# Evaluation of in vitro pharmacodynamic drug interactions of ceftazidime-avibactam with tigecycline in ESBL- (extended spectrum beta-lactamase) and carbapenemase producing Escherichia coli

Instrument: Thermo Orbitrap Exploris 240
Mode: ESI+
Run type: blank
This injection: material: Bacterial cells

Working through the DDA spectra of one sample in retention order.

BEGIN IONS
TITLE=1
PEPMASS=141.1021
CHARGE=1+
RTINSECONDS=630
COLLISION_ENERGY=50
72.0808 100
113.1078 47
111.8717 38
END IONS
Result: Main product ions: 113.1078 C6H13N2+, 72.0808 C4H10N+. Ion formula C7H13N2O+; adduct and structure open. Confidence 0.99.

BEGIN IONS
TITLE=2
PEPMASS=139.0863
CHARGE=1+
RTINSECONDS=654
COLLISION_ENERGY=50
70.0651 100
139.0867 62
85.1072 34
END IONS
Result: Ion formula C7H11N2O+; adduct and structure open. This ion alone may not settle the call. Confidence 0.98.

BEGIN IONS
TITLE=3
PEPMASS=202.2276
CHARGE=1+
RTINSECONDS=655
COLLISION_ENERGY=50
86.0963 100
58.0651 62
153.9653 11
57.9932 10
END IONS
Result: Fragment formulas: 86.0963 C5H12N+, 58.0651 C3H8N+. Ion formula C11H28N3+; adduct and structure open. Likely class: Organonitrogen compounds. Confidence 0.98.
Chance of each structure for C11H27N3 [M+H]+: 2,6,10-Trimethyl-2,6,10-triazaundecane, CN(C)CCCN(C)CCCN(C)C, p=30% | other, p=70%

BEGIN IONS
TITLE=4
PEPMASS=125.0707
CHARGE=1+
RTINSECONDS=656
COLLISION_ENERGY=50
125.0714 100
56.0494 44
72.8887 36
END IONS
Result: Ion formula C6H9N2O+; adduct and structure open. This ion alone may not settle the call. Confidence 0.95.

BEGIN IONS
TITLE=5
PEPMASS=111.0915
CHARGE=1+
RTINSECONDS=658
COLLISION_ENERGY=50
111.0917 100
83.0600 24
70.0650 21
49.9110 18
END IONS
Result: Peaks explained: 83.0600 C4H7N2+, 70.0650 C4H8N+. Ion formula C6H11N2+; adduct and structure open. Confidence 1.00.
